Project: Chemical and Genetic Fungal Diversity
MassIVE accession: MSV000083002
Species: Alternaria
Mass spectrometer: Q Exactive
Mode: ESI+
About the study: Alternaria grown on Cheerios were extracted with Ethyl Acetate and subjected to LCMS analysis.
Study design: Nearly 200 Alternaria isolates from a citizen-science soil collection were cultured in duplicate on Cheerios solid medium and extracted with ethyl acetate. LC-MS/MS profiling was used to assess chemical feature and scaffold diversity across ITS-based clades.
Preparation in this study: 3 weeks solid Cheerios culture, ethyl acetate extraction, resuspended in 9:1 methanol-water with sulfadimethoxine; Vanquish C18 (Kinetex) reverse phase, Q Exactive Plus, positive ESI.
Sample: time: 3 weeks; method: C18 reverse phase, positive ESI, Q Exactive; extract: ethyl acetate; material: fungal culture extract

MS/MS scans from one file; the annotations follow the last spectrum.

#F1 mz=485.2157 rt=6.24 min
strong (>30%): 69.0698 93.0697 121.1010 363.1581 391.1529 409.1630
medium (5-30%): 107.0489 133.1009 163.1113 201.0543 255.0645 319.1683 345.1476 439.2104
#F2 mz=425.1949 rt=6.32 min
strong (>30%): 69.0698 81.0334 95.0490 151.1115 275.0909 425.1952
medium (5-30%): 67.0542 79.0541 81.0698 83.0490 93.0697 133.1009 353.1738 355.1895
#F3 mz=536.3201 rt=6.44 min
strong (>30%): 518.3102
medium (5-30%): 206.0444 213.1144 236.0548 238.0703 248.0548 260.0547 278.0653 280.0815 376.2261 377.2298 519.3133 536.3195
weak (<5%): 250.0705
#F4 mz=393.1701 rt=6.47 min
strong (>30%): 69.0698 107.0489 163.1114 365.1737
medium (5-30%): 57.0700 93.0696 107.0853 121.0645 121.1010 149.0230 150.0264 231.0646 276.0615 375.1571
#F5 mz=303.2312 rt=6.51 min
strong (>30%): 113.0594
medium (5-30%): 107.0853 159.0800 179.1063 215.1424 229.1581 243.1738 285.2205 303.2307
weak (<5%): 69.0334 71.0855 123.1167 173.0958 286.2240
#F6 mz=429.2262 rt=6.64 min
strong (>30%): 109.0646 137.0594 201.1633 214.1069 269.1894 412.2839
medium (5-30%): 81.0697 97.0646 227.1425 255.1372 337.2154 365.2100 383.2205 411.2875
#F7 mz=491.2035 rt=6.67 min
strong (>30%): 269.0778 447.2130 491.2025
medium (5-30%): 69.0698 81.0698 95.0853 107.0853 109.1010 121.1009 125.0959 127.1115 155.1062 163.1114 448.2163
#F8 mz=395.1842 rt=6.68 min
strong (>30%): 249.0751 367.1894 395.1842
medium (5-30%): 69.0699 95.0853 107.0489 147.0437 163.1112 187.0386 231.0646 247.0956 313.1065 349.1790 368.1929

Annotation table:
F1 (485.2157): The ion is C27H33O8+. (p = 0.99).
Annotated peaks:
  m/z 439.2104 C26H31O6+ (CH2O2 lost)
  m/z 409.1630 C24H25O6+ (C3H8O2 lost)
  m/z 391.1529 C24H23O5+ (C3H10O3 lost)
  m/z 363.1581 C23H23O4+
  m/z 319.1683 C22H23O2+
  m/z 255.0645 C15H11O4+
  m/z 201.0543 C12H9O3+
  m/z 163.1113 C11H15O+
  m/z 133.1009 C10H13+
  m/z 121.1010 C9H13+
  m/z 107.0489 C7H7O+
  m/z 93.0697 C7H9+
  m/z 69.0698 C5H9+
F2 (425.1949): The ion is C25H29O6+. (p = 0.97).
Annotated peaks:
  m/z 425.1952 C25H29O6+ precursor
  m/z 355.1895 C22H27O4+ (C3H2O2 lost)
  m/z 353.1738 C22H25O4+ (C3H4O2 lost)
  m/z 275.0909 C15H15O5+
  m/z 151.1115 C10H15O+
  m/z 133.1009 C10H13+
  m/z 95.0490 C6H7O+
  m/z 93.0697 C7H9+
  m/z 83.0490 C5H7O+
  m/z 81.0698 C6H9+
  m/z 81.0334 C5H5O+
  m/z 79.0541 C6H7+
  m/z 69.0698 C5H9+
  m/z 67.0542 C5H7+
F3 (536.3201): Tentative composition C29H46NO8+. (p = 0.83).
Annotated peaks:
  m/z 536.3195 C29H46NO8+ precursor
  m/z 518.3102 C29H44NO7+ (H2O lost)
  m/z 280.0815 C13H14NO6+
  m/z 278.0653 C13H12NO6+
  m/z 260.0547 C13H10NO5+
  m/z 250.0705 C12H12NO5+
  m/z 248.0548 C12H10NO5+
  m/z 238.0703 C11H12NO5+
  m/z 236.0548 C11H10NO5+
  m/z 206.0444 C10H8NO4+
F4 (393.1701): The ion is C24H25O5+.
Annotated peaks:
  m/z 375.1571 C24H23O4+ (H2O lost)
  m/z 365.1737 C23H25O4+ (CO lost)
  m/z 231.0646 C13H11O4+
  m/z 163.1114 C11H15O+
  m/z 149.0230 C8H5O3+
  m/z 121.1010 C9H13+
  m/z 121.0645 C8H9O+
  m/z 107.0853 C8H11+
  m/z 107.0489 C7H7O+
  m/z 93.0696 C7H9+
  m/z 69.0698 C5H9+
  m/z 57.0700 C4H9+
F5 (303.2312): The ion is C20H31O2+. (p = 1.00).
Annotated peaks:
  m/z 303.2307 C20H31O2+ precursor
  m/z 285.2205 C20H29O+ (H2O lost)
  m/z 243.1738 C17H23O+ (C3H8O lost)
  m/z 229.1581 C16H21O+ (C4H10O lost)
  m/z 215.1424 C15H19O+ (C5H12O lost)
  m/z 179.1063 C11H15O2+
  m/z 173.0958 C12H13O+
  m/z 159.0800 C11H11O+
  m/z 123.1167 C9H15+
  m/z 113.0594 C6H9O2+
  m/z 107.0853 C8H11+
  m/z 71.0855 C5H11+
F6 (429.2262): The ion is C25H33O6+.
Annotated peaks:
  m/z 383.2205 C24H31O4+ (CH2O2 lost)
  m/z 365.2100 C24H29O3+ (CH2O2 + H2O lost)
  m/z 337.2154 C23H29O2+ (C2H4O4 lost)
  m/z 269.1894 C19H25O+
  m/z 255.1372 C17H19O2+
  m/z 227.1425 C16H19O+
  m/z 201.1633 C15H21+
  m/z 137.0594 C8H9O2+
  m/z 109.0646 C7H9O+
  m/z 97.0646 C6H9O+
  m/z 81.0697 C6H9+
F7 (491.2035): Ion C27H32NaO7+, likely [M+Na]+ of C27H32O7; structure open.
Annotated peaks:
  m/z 491.2025 C27H32NaO7+ precursor
  m/z 447.2130 C26H32NaO5+ (CO2 lost)
  m/z 269.0778 C14H14NaO4+
  m/z 163.1114 C11H15O+
  m/z 155.1062 C9H15O2+
  m/z 127.1115 C8H15O+
  m/z 125.0959 C8H13O+
  m/z 121.1009 C9H13+
  m/z 109.1010 C8H13+
  m/z 107.0853 C8H11+
  m/z 95.0853 C7H11+
  m/z 81.0698 C6H9+
  m/z 69.0698 C5H9+
F8 (395.1842): Tentative composition C24H27O5+.
Annotated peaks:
  m/z 395.1842 C24H27O5+ precursor
  m/z 367.1894 C23H27O4+ (CO lost)
  m/z 349.1790 C23H25O3+ (CH2O2 lost)
  m/z 313.1065 C18H17O5+ (C6H10 lost)
  m/z 249.0751 C13H13O5+
  m/z 247.0956 C14H15O4+
  m/z 231.0646 C13H11O4+
  m/z 187.0386 C11H7O3+
  m/z 163.1112 C11H15O+
  m/z 147.0437 C9H7O2+
  m/z 107.0489 C7H7O+
  m/z 95.0853 C7H11+
  m/z 69.0699 C5H9+
